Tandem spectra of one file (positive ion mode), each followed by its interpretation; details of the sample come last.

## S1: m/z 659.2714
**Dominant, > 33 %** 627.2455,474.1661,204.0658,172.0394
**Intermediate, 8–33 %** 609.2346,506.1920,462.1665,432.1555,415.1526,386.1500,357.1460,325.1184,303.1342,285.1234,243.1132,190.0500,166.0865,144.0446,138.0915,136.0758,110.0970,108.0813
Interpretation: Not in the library, but it fragments like Ep-PxB-6 (C=CC1=C(C)C(=Cc2[nH]c(C3c4[nH]c(Cc5[nH]c(C=O)c(C)c5CCO)c(C)c4C(=O)C3C(=O)OC)c(CCC(=O)O)c2C)NC1=O) offset by +15.9949 = +O. So [M+H]+ of C35H38N4O9. The formula is firmer than the structure. Collision energy 27.5.
Annotated peaks: 136.0758 = C8H10NO+ | 138.0915 = C8H12NO+ | 166.0865 = C9H12NO2+ | 172.0394 = C10H6NO2+ | 190.0500 = C10H8NO3+ | 204.0658 = C11H10NO3+ | 243.1132 = C14H15N2O2+ | 285.1234 = C16H17N2O3+ | 303.1342 = C16H19N2O4+ | 325.1184 = C18H17N2O4+ | 357.1460 = C19H21N2O5+ | 386.1500 = C23H20N3O3+ | 415.1526 = C24H21N3O4+• | 432.1555 = C24H22N3O5+ | 462.1665 = C25H24N3O6+ | 474.1661 = C26H24N3O6+ | 506.1920 = C27H28N3O7+ | 609.2346 = C34H33N4O7+ (CH6O2 lost) | 627.2455 = C34H35N4O8+ (CH4O lost)

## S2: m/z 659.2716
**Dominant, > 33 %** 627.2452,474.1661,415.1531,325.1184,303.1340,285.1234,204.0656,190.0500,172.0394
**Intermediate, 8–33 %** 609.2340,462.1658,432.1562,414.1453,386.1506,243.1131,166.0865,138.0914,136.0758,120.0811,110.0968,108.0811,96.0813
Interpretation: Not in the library, but it fragments like Ep-PxB-6 (C=CC1=C(C)C(=Cc2[nH]c(C3c4[nH]c(Cc5[nH]c(C=O)c(C)c5CCO)c(C)c4C(=O)C3C(=O)OC)c(CCC(=O)O)c2C)NC1=O) offset by +15.9949 = +O. Formula C35H38N4O9, [M+H]+. Likely change: an extra oxygen (hydroxylated or oxidized form). The link is tentative. Collision energy 27.5.
Annotated peaks: 136.0758 = C8H10NO+ | 138.0914 = C8H12NO+ | 166.0865 = C9H12NO2+ | 172.0394 = C10H6NO2+ | 190.0500 = C10H8NO3+ | 204.0656 = C11H10NO3+ | 243.1131 = C14H15N2O2+ | 285.1234 = C16H17N2O3+ | 303.1340 = C16H19N2O4+ | 325.1184 = C18H17N2O4+ | 386.1506 = C23H20N3O3+ | 414.1453 = C24H20N3O4+ | 415.1531 = C24H21N3O4+• | 432.1562 = C24H22N3O5+ | 462.1658 = C25H24N3O6+ | 474.1661 = C26H24N3O6+ | 609.2340 = C34H33N4O7+ (CH6O2 lost) | 627.2452 = C34H35N4O8+ (CH4O lost)

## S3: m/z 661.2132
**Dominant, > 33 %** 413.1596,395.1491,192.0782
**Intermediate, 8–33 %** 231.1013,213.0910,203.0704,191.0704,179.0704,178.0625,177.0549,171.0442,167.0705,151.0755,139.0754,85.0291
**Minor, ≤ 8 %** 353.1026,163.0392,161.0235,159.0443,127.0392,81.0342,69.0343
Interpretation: Ion C32H37O15+, likely [M+H]+ of C32H36O15; structure open. Likely class: Isoflavonoids. Collision energy 27.5.
Annotated peaks: 69.0343 = C4H5O+ | 81.0342 = C5H5O+ | 85.0291 = C4H5O2+ | 127.0392 = C6H7O3+ | 139.0754 = C8H11O2+ | 151.0755 = C9H11O2+ | 159.0443 = C10H7O2+ | 161.0235 = C9H5O3+ | 163.0392 = C9H7O3+ | 167.0705 = C9H11O3+ | 171.0442 = C11H7O2+ | 177.0549 = C10H9O3+ | 178.0625 = C10H10O3+• | 179.0704 = C10H11O3+ | 191.0704 = C11H11O3+ | 192.0782 = C11H12O3+• | 203.0704 = C12H11O3+ | 213.0910 = C14H13O2+ | 231.1013 = C14H15O3+ | 353.1026 = C20H17O6+ | 395.1491 = C23H23O6+ | 413.1596 = C23H25O7+

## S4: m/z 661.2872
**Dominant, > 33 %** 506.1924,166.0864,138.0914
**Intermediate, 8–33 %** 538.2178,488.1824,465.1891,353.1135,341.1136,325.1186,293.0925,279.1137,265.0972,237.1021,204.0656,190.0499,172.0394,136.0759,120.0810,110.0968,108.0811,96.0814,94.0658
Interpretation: Ion C35H41N4O9+, likely [M+H]+ of C35H40N4O9; structure open. Likely class: Tetrapyrroles and derivatives. Collision energy 27.5.
Annotated peaks: 94.0658 = C6H8N+ | 96.0814 = C6H10N+ | 108.0811 = C7H10N+ | 110.0968 = C7H12N+ | 120.0810 = C8H10N+ | 136.0759 = C8H10NO+ | 138.0914 = C8H12NO+ | 166.0864 = C9H12NO2+ | 172.0394 = C10H6NO2+ | 190.0499 = C10H8NO3+ | 204.0656 = C11H10NO3+ | 237.1021 = C15H13N2O+ | 265.0972 = C16H13N2O2+ | 279.1137 = C17H15N2O2+ | 293.0925 = C17H13N2O3+ | 325.1186 = C18H17N2O4+ | 341.1136 = C18H17N2O5+ | 353.1135 = C19H17N2O5+ | 488.1824 = C27H26N3O6+ | 506.1924 = C27H28N3O7+ | 538.2178 = C28H32N3O8+

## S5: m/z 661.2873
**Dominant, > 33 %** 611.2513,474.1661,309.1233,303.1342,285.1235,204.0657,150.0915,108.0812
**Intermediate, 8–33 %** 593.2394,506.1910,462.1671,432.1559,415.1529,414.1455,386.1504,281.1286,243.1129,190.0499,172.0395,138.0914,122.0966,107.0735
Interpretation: Ion C35H41N4O9+, likely [M+H]+ of C35H40N4O9; structure open. Collision energy 27.5.
Ranked candidates for C35H40N4O9 [M+H]+: CCc1c(Cc2[nH]c3c(c2C)C(=O)C(C(=O)OC)C3c2[nH]c(C=C3NC(=O)C(C(O)CO)=C3C)c(C)c2CCC(=O)O)[nH]c(C=O)c1C (in silico) 20% | other 80%
Annotated peaks: 107.0735 = C7H9N+• | 108.0812 = C7H10N+ | 122.0966 = C8H12N+ | 138.0914 = C8H12NO+ | 150.0915 = C9H12NO+ | 172.0395 = C10H6NO2+ | 190.0499 = C10H8NO3+ | 204.0657 = C11H10NO3+ | 243.1129 = C14H15N2O2+ | 281.1286 = C17H17N2O2+ | 285.1235 = C16H17N2O3+ | 303.1342 = C16H19N2O4+ | 309.1233 = C18H17N2O3+ | 386.1504 = C23H20N3O3+ | 414.1455 = C24H20N3O4+ | 415.1529 = C24H21N3O4+• | 432.1559 = C24H22N3O5+ | 462.1671 = C25H24N3O6+ | 474.1661 = C26H24N3O6+ | 593.2394 = C34H33N4O6+ (CH8O3 lost) | 611.2513 = C34H35N4O7+ (CH6O2 lost)

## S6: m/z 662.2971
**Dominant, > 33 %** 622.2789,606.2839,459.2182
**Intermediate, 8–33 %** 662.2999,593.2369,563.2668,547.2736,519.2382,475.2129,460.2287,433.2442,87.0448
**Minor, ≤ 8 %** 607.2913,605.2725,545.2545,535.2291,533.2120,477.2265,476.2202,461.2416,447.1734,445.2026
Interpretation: No annotation. Collision energy 27.5.

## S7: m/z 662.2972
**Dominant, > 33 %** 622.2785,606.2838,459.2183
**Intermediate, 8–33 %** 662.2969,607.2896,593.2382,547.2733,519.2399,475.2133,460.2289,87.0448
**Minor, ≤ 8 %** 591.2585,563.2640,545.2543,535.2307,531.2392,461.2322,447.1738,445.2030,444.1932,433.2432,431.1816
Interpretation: No annotation. Collision energy 27.5.

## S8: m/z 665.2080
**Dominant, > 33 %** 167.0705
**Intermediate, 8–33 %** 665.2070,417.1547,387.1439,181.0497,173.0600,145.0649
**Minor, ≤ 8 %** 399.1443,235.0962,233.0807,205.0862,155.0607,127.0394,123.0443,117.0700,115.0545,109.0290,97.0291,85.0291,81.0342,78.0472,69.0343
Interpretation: Ion C31H37O16+, likely [M+H]+ of C31H36O16; structure open. Likely class: Lignan glycosides. Collision energy 27.5.
Annotated peaks: 85.0291 = C4H5O2+ | 117.0700 = C9H9+ | 123.0443 = C7H7O2+ | 145.0649 = C10H9O+ | 167.0705 = C9H11O3+ | 173.0600 = C11H9O2+ | 181.0497 = C9H9O4+ | 233.0807 = C13H13O4+ | 387.1439 = C21H23O7+ | 417.1547 = C22H25O8+ | 665.2070 = C31H37O16+ precursor

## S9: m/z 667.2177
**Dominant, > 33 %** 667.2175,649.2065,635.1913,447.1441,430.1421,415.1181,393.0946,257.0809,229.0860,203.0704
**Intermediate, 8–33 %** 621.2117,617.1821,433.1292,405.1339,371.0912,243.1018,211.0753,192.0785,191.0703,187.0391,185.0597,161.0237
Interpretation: C38H35O11+ fits the precursor and fragments; [M+H]+ of C38H34O11. Structure not assigned. Collision energy 27.5.
Annotated peaks: 161.0237 = C9H5O3+ | 185.0597 = C12H9O2+ | 187.0391 = C11H7O3+ | 191.0703 = C11H11O3+ | 192.0785 = C11H12O3+• | 203.0704 = C12H11O3+ | 211.0753 = C14H11O2+ | 229.0860 = C14H13O3+ | 243.1018 = C15H15O3+ | 257.0809 = C15H13O4+ | 371.0912 = C23H15O5+ | 405.1339 = C24H21O6+ | 415.1181 = C25H19O6+ | 430.1421 = C26H22O6+• | 433.1292 = C25H21O7+ | 447.1441 = C26H23O7+ | 617.1821 = C37H29O9+ (CH6O2 lost) | 621.2117 = C37H33O9+ (CH2O2 lost) | 635.1913 = C37H31O10+ (CH4O lost) | 649.2065 = C38H33O10+ (H2O lost) | 667.2175 = C38H35O11+ precursor

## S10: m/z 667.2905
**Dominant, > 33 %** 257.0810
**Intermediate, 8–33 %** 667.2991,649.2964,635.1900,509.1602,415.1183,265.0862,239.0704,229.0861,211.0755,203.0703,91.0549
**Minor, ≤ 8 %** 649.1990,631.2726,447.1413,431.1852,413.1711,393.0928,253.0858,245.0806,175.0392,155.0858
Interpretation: Ion C40H43O9+, likely [M+H]+ of C40H42O9; structure open. Collision energy 27.5.
Annotated peaks: 91.0549 = C7H7+ | 155.0858 = C12H11+ | 175.0392 = C10H7O3+ | 203.0703 = C12H11O3+ | 211.0755 = C14H11O2+ | 229.0861 = C14H13O3+ | 239.0704 = C15H11O3+ | 245.0806 = C14H13O4+ | 253.0858 = C16H13O3+ | 257.0810 = C15H13O4+ | 265.0862 = C17H13O3+ | 415.1183 = C25H19O6+ | 431.1852 = C27H27O5+ | 509.1602 = C31H25O7+ | 667.2991 = C40H43O9+ precursor

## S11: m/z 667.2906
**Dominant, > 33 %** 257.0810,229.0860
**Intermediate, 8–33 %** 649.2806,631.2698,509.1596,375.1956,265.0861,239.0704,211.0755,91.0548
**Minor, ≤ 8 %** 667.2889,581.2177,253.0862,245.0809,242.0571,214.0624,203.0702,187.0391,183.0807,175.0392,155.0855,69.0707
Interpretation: Ion C40H43O9+, likely [M+H]+ of C40H42O9; structure open. Collision energy 27.5.
Annotated peaks: 91.0548 = C7H7+ | 155.0855 = C12H11+ | 175.0392 = C10H7O3+ | 203.0702 = C12H11O3+ | 211.0755 = C14H11O2+ | 229.0860 = C14H13O3+ | 239.0704 = C15H11O3+ | 245.0809 = C14H13O4+ | 253.0862 = C16H13O3+ | 257.0810 = C15H13O4+ | 265.0861 = C17H13O3+ | 375.1956 = C25H27O3+ | 509.1596 = C31H25O7+ | 581.2177 = C35H33O8+ (C5H10O lost) | 631.2698 = C40H39O7+ (2 H2O lost) | 649.2806 = C40H41O8+ (H2O lost) | 667.2889 = C40H43O9+ precursor

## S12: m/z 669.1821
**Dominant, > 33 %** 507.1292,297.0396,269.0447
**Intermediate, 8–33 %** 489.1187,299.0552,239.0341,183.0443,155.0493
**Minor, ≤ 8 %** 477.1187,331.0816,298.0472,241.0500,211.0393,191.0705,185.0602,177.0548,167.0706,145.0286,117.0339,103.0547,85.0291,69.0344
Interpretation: Ion C33H33O15+, likely [M+H]+ of C33H32O15; structure open. Collision energy 27.5.
Annotated peaks: 69.0344 = C4H5O+ | 85.0291 = C4H5O2+ | 117.0339 = C8H5O+ | 145.0286 = C9H5O2+ | 155.0493 = C11H7O+ | 177.0548 = C10H9O3+ | 183.0443 = C12H7O2+ | 191.0705 = C11H11O3+ | 211.0393 = C13H7O3+ | 241.0500 = C14H9O4+ | 269.0447 = C15H9O5+ | 297.0396 = C16H9O6+ | 299.0552 = C16H11O6+ | 331.0816 = C17H15O7+ | 489.1187 = C27H21O9+ | 507.1292 = C27H23O10+

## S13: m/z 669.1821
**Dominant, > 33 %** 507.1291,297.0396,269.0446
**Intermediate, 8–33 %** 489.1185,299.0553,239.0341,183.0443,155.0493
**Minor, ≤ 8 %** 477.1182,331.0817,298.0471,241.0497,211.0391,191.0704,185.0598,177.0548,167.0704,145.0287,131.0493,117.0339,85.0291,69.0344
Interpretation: Ion C33H33O15+, likely [M+H]+ of C33H32O15; structure open. Collision energy 27.5.
Annotated peaks: 69.0344 = C4H5O+ | 85.0291 = C4H5O2+ | 117.0339 = C8H5O+ | 155.0493 = C11H7O+ | 177.0548 = C10H9O3+ | 183.0443 = C12H7O2+ | 191.0704 = C11H11O3+ | 211.0391 = C13H7O3+ | 241.0497 = C14H9O4+ | 269.0446 = C15H9O5+ | 297.0396 = C16H9O6+ | 299.0553 = C16H11O6+ | 489.1185 = C27H21O9+ | 507.1291 = C27H23O10+

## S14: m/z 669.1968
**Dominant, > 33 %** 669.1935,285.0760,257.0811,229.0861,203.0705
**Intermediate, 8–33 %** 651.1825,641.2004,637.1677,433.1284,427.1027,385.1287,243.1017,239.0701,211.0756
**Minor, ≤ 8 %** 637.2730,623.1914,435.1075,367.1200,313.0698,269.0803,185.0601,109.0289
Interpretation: No confident match or formula. Collision energy 27.5.

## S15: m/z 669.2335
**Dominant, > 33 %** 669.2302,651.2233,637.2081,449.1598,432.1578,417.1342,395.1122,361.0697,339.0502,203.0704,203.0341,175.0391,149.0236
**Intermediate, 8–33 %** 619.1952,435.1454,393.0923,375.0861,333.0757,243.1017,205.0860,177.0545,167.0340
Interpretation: Ion formula probably C38H37O11+. Collision energy 27.5.
Annotated peaks: 149.0236 = C8H5O3+ | 167.0340 = C8H7O4+ | 175.0391 = C10H7O3+ | 177.0545 = C10H9O3+ | 203.0341 = C11H7O4+ | 203.0704 = C12H11O3+ | 205.0860 = C12H13O3+ | 243.1017 = C15H15O3+ | 333.0757 = C20H13O5+ | 339.0502 = C18H11O7+ | 375.0861 = C22H15O6+ | 395.1122 = C22H19O7+ | 417.1342 = C25H21O6+ | 432.1578 = C26H24O6+• | 435.1454 = C25H23O7+ | 449.1598 = C26H25O7+ | 637.2081 = C37H33O10+ (CH4O lost) | 651.2233 = C38H35O10+ (H2O lost) | 669.2302 = C38H37O11+ precursor

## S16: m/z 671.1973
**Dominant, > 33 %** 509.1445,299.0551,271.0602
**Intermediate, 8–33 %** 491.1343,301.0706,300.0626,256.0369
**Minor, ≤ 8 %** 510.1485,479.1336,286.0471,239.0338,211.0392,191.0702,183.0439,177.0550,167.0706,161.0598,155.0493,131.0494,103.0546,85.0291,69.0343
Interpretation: Ion C33H35O15+, likely [M+H]+ of C33H34O15; structure open. Likely class: Isoflavonoids. Collision energy 27.5.
Annotated peaks: 85.0291 = C4H5O2+ | 155.0493 = C11H7O+ | 271.0602 = C15H11O5+ | 299.0551 = C16H11O6+ | 301.0706 = C16H13O6+ | 491.1343 = C27H23O9+ | 509.1445 = C27H25O10+

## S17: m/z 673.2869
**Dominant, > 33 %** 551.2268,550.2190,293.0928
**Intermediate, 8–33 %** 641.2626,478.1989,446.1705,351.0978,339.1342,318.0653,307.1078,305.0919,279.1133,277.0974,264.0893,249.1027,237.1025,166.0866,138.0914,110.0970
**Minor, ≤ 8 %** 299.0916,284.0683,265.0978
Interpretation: Ion C36H41N4O9+, likely [M+H]+ of C36H40N4O9; structure open. Likely class: Tetrapyrroles and derivatives. Collision energy 27.5.
Annotated peaks: 110.0970 = C7H12N+ | 138.0914 = C8H12NO+ | 166.0866 = C9H12NO2+ | 237.1025 = C15H13N2O+ | 249.1027 = C16H13N2O+ | 265.0978 = C16H13N2O2+ | 277.0974 = C17H13N2O2+ | 279.1133 = C17H15N2O2+ | 293.0928 = C17H13N2O3+ | 299.0916 = C17H15O5+ | 305.0919 = C18H13N2O3+ | 307.1078 = C18H15N2O3+ | 339.1342 = C19H19N2O4+ | 351.0978 = C19H15N2O5+ | 446.1705 = C25H24N3O5+ | 478.1989 = C26H28N3O6+ | 550.2190 = C29H32N3O8+ | 641.2626 = C35H37N4O8+ (CH4O lost)

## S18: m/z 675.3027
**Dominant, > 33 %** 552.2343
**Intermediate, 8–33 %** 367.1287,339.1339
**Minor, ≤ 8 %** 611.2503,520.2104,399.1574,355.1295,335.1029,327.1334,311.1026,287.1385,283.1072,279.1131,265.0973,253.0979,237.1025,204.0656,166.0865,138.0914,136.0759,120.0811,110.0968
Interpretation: Ion C36H43N4O9+, likely [M+H]+ of C36H42N4O9; structure open. Collision energy 27.5.
Annotated peaks: 120.0811 = C8H10N+ | 136.0759 = C8H10NO+ | 138.0914 = C8H12NO+ | 166.0865 = C9H12NO2+ | 204.0656 = C11H10NO3+ | 265.0973 = C16H13N2O2+ | 279.1131 = C17H15N2O2+ | 283.1072 = C16H15N2O3+ | 311.1026 = C17H15N2O4+ | 339.1339 = C19H19N2O4+ | 355.1295 = C19H19N2O5+ | 367.1287 = C20H19N2O5+ | 552.2343 = C29H34N3O8+ | 611.2503 = C34H35N4O7+ (C2H8O2 lost)

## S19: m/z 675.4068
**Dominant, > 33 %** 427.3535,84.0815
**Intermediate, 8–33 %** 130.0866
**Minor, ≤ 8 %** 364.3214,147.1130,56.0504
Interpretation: Not annotated. Collision energy 27.5.

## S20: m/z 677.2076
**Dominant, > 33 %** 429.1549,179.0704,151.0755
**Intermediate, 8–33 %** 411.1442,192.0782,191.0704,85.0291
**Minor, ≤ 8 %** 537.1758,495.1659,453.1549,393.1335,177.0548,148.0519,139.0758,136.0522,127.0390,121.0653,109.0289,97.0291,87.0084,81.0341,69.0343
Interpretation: Ion C32H37O16+, likely [M+H]+ of C32H36O16; structure open. Collision energy 27.5.
Annotated peaks: 69.0343 = C4H5O+ | 81.0341 = C5H5O+ | 85.0291 = C4H5O2+ | 97.0291 = C5H5O2+ | 127.0390 = C6H7O3+ | 151.0755 = C9H11O2+ | 177.0548 = C10H9O3+ | 179.0704 = C10H11O3+ | 191.0704 = C11H11O3+ | 192.0782 = C11H12O3+• | 411.1442 = C23H23O7+ | 429.1549 = C23H25O8+ | 453.1549 = C25H25O8+ | 495.1659 = C27H27O9+ | 537.1758 = C29H29O10+

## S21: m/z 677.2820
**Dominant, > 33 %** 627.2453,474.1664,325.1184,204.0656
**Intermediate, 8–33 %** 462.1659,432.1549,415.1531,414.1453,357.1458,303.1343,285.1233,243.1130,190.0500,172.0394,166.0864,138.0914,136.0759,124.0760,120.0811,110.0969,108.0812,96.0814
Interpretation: Ion C35H41N4O10+, likely [M+H]+ of C35H40N4O10; structure open. Likely class: Tetrapyrroles and derivatives. Collision energy 27.5.
Annotated peaks: 96.0814 = C6H10N+ | 108.0812 = C7H10N+ | 110.0969 = C7H12N+ | 120.0811 = C8H10N+ | 124.0760 = C7H10NO+ | 136.0759 = C8H10NO+ | 138.0914 = C8H12NO+ | 166.0864 = C9H12NO2+ | 172.0394 = C10H6NO2+ | 190.0500 = C10H8NO3+ | 204.0656 = C11H10NO3+ | 243.1130 = C14H15N2O2+ | 285.1233 = C16H17N2O3+ | 303.1343 = C16H19N2O4+ | 325.1184 = C18H17N2O4+ | 357.1458 = C19H21N2O5+ | 414.1453 = C24H20N3O4+ | 415.1531 = C24H21N3O4+• | 432.1549 = C24H22N3O5+ | 462.1659 = C25H24N3O6+ | 474.1664 = C26H24N3O6+ | 627.2453 = C34H35N4O8+ (CH6O2 lost)

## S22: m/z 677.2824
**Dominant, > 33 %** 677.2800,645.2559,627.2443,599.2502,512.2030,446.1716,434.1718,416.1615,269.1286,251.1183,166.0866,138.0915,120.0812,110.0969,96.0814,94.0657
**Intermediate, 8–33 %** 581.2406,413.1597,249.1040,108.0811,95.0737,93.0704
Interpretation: Ion C35H41N4O10+, likely [M+H]+ of C35H40N4O10; structure open. Likely class: Tetrapyrroles and derivatives. Collision energy 27.5.
Ranked candidates for C35H40N4O10 [M+H]+: COC(=O)C1C(=O)c2c([nH]c(Cc3[nH]c(C=O)c(C)c3CCO)c2C)C1=C1N=C(C=C2NC(=O)C(C(O)CO)=C2C)C(C)C1CCC(=O)O (in silico) 15% | other 85%
Annotated peaks: 93.0704 = C7H9+ | 94.0657 = C6H8N+ | 96.0814 = C6H10N+ | 108.0811 = C7H10N+ | 110.0969 = C7H12N+ | 120.0812 = C8H10N+ | 138.0915 = C8H12NO+ | 166.0866 = C9H12NO2+ | 251.1183 = C16H15N2O+ | 269.1286 = C16H17N2O2+ | 413.1597 = C23H25O7+ | 416.1615 = C24H22N3O4+ | 434.1718 = C24H24N3O5+ | 446.1716 = C25H24N3O5+ | 512.2030 = C26H30N3O8+ | 599.2502 = C33H35N4O7+ (C2H6O3 lost) | 627.2443 = C34H35N4O8+ (CH6O2 lost) | 645.2559 = C34H37N4O9+ (CH4O lost) | 677.2800 = C35H41N4O10+ precursor

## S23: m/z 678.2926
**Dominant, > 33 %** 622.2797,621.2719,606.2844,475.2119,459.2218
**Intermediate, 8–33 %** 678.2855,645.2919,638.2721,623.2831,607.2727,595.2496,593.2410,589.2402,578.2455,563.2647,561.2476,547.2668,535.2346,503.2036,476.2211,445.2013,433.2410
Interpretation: Not annotated. Collision energy 27.5.

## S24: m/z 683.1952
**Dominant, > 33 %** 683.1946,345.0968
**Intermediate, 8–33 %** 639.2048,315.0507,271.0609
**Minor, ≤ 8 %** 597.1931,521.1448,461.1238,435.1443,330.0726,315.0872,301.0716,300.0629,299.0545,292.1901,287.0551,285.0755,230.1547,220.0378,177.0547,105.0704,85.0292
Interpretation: Unassigned. Collision energy 27.5.

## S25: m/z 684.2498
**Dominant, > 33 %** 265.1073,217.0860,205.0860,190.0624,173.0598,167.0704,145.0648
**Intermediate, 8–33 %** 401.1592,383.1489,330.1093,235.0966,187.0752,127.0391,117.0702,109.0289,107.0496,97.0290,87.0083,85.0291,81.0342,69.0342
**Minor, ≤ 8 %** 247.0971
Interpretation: Ion C31H42NO16+, likely [M+NH4]+ of C31H38O16; structure open. Likely class: Lignan glycosides. Collision energy 27.5.
Ranked candidates for C31H38O16 [M+NH4]+: COc1cc(C2OCC3C(c4cc(OC)c(OC5OC(COC(=O)CC(=O)O)C(O)C(O)C5O)c(OC)c4)OCC23)cc(OC)c1O (in silico) 21% | other 79%
Annotated peaks: 69.0342 = C4H5O+ | 81.0342 = C5H5O+ | 85.0291 = C4H5O2+ | 87.0083 = C3H3O3+ | 97.0290 = C5H5O2+ | 107.0496 = C7H7O+ | 109.0289 = C6H5O2+ | 117.0702 = C9H9+ | 127.0391 = C6H7O3+ | 145.0648 = C10H9O+ | 167.0704 = C9H11O3+ | 173.0598 = C11H9O2+ | 187.0752 = C12H11O2+ | 190.0624 = C11H10O3+• | 205.0860 = C12H13O3+ | 217.0860 = C13H13O3+ | 235.0966 = C13H15O4+ | 247.0971 = C14H15O4+ | 265.1073 = C14H17O5+ | 330.1093 = C18H18O6+• | 383.1489 = C22H23O6+ | 401.1592 = C22H25O7+

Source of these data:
Source given for the study: Amorpha fruticosa
Acquired on: Q Exactive
Dataset: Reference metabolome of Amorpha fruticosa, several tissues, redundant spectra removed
